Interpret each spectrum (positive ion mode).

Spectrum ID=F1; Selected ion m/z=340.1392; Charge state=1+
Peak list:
55.019 [93] C3H3O+;
74.097 [1000] C4H12N+;
102.055 [92] C4H8NO2+;
173.095 [88];
191.107 [91] C12H15O2+;
204.103 [94] C12H14NO2+;
216.104 [107];
220.098 [121] C12H14NO3+;
234.113 [135] C13H16NO3+;
244.097 [109] C14H14NO3+ (C2H8O4 lost);
262.107 [117];
276.124 [128] C15H18NO4+ (CH2O2 + H2O lost);
294.134 [196] C15H20NO5+ (CH2O2 lost);
294.171 [100];
304.118 [107];
308.113 [92] C15H18NO6+ (CH4O lost);
322.129 [261] C16H20NO6+ (H2O lost);
340.140 [180] C16H22NO7+ (precursor)
Interpretation: C16H22NO7+; most likely C16H21NO7 as [M+H]+. No structure assigned. Observed at 207 s.

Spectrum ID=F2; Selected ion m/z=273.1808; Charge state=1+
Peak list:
96.081 [59] C6H10N+;
111.044 [122] C6H7O2+;
114.092 [1000] C6H12NO+;
115.076 [61] C6H11O2+;
128.107 [144] C7H14NO+;
143.085 [81] C11H11+;
156.102 [71] C8H14NO2+;
157.102 [118] C12H13+;
183.116 [76];
185.096 [107];
196.133 [81];
199.075 [68];
199.111 [120];
213.090 [96];
218.896 [92];
224.128 [136] C12H18NO3+ (CH7NO lost);
227.106 [123];
241.155 [59] C12H21N2O3+ (CH4O lost)
Interpretation: Composition C13H25N2O4+; not identified further. Class: Fatty Acyls. Observed at 192 s.

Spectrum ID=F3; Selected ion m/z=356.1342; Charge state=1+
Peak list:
57.070 [119] C4H9+;
74.097 [1000] C4H12N+;
159.080 [60] C11H11O+;
173.096 [53] C12H13O+;
208.096 [51];
218.082 [54] C12H12NO3+;
232.098 [89] C13H14NO3+;
275.094 [61];
275.125 [49];
278.103 [66] C14H16NO5+ (C2H6O3 lost);
292.119 [56] C15H18NO5+ (CH2O2 + H2O lost);
293.102 [50];
306.096 [59];
310.129 [55] C15H20NO6+ (CH2O2 lost);
320.114 [54] C16H18NO6+ (2 H2O lost);
321.096 [53];
321.134 [52];
338.122 [99]
Interpretation: Composition C16H22NO8+; not identified further. Observed at 174 s.

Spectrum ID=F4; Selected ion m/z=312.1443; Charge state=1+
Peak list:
57.071 [100] C4H9+;
74.097 [966] C4H12N+;
82.065 [100] C5H8N+;
105.070 [83] C8H9+;
124.076 [108] C7H10NO+;
159.116 [141] C12H15+;
164.071 [93] C9H10NO2+;
177.091 [87] C11H13O2+;
178.085 [92];
192.101 [100];
205.122 [1000] C13H17O2+;
206.081 [126] C11H12NO3+;
220.097 [216] C12H14NO3+ (C3H8O3 lost);
248.092 [163] C13H14NO4+ (C2H8O2 lost);
266.103 [200] C13H16NO5+ (C2H6O lost);
294.096 [193];
294.133 [160] C15H20NO5+ (H2O lost);
312.148 [183] C15H22NO6+ (precursor)
Interpretation: Composition C15H22NO6+; not identified further. Observed at 148 s.
Chance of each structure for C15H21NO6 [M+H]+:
Domoic acid, CC(=CC=CC(C)C(=O)O)C1CNC(C(=O)O)C1CC(=O)O, p=0.09
CC(C)CC(NC(Cc1ccc(O)c(O)c1)C(=O)O)C(=O)O, p=0.06
O=C(O)CC(C(=O)O)N(C(=O)C1CCCCC1)C(=O)C1CC1 (in silico), p=0.03
not listed, p=0.82

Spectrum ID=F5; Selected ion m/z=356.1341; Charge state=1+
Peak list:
57.071 [111] C4H9+;
74.097 [1000] C4H12N+;
101.060 [70] C5H9O2+;
232.099 [59];
236.092 [49] C12H14NO4+;
246.116 [63];
250.109 [65];
275.094 [53];
278.103 [85] C14H16NO5+ (C2H6O3 lost);
292.123 [74];
293.101 [54];
303.087 [50] C16H15O6+ (2 H2O + NH3 lost);
310.129 [60] C15H20NO6+ (CH2O2 lost);
320.113 [62];
324.106 [56];
338.123 [131] C16H20NO7+ (H2O lost);
339.148 [51];
356.139 [122]
Interpretation: Composition C16H22NO8+; not identified further. Observed at 189 s.

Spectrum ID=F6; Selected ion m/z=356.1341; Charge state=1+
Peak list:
57.070 [101] C4H9+;
74.097 [1000] C4H12N+;
83.050 [51] C5H7O+;
110.060 [59] C6H8NO+;
175.076 [52] C11H11O2+;
206.082 [51] C11H12NO3+;
219.785 [101];
260.093 [70] C14H14NO4+ (C2H8O4 lost);
275.129 [49];
278.102 [55] C14H16NO5+ (C2H6O3 lost);
292.118 [91] C15H18NO5+ (CH2O2 + H2O lost);
293.101 [52];
296.112 [50];
306.097 [63] C15H16NO6+ (CH6O2 lost);
310.129 [68] C15H20NO6+ (CH2O2 lost);
320.112 [60];
338.121 [119];
356.137 [59] C16H22NO8+ (precursor)
Interpretation: Tentative composition C16H22NO8+. Observed at 160 s.

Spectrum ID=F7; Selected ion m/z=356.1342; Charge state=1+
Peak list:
57.071 [73] C4H9+;
74.097 [1000] C4H12N+;
143.085 [49];
189.091 [44] C12H13O2+;
201.091 [57] C13H13O2+;
203.106 [43];
218.082 [49] C12H12NO3+;
218.845 [182];
234.112 [65];
275.092 [45] C15H15O5+ (CH7NO3 lost);
278.102 [74] C14H16NO5+ (C2H6O3 lost);
292.120 [51];
293.103 [49] C15H17O6+ (CH5NO2 lost);
303.332 [47];
306.099 [44] C15H16NO6+ (CH6O2 lost);
320.113 [72] C16H18NO6+ (2 H2O lost);
321.098 [77] C16H17O7+ (H2O + NH3 lost);
338.126 [92]
Interpretation: Composition C16H22NO8+; not identified further. Observed at 181 s.

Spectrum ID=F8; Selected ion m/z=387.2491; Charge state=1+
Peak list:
69.071 [81] C5H9+;
74.097 [234] C4H12N+;
96.081 [163] C6H10N+;
114.092 [1000] C6H12NO+;
129.091 [100] C7H13O2+;
178.123 [44] C11H16NO+;
195.117 [40] C15H15+;
206.117 [119] C12H16NO2+;
217.761 [126];
224.128 [173] C12H18NO3+;
228.160 [60] C12H22NO3+;
242.139 [53] C12H20NO4+;
253.121 [53];
256.154 [107] C13H22NO4+;
267.136 [46];
281.116 [39];
295.133 [40];
387.248 [46] C19H35N2O6+ (precursor)
Interpretation: C19H35N2O6+; most likely C19H34N2O6 as [M+H]+. No structure assigned. Observed at 290 s.

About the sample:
Source given for the study: environmental samples
Instrument: Q Exactive
Preparation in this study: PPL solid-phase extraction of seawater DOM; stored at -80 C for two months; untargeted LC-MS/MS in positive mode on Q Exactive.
Sample: depth: 95m; time: start (T0); setting: shipboard incubation experiment; material: seawater dissolved organic matter (PPL extract); method: LC-MS/MS positive mode, Q Exactive
Data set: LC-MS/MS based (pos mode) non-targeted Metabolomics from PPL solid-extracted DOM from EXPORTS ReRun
Tags: dom, EXPORTS, Marine Metabolomics
Repository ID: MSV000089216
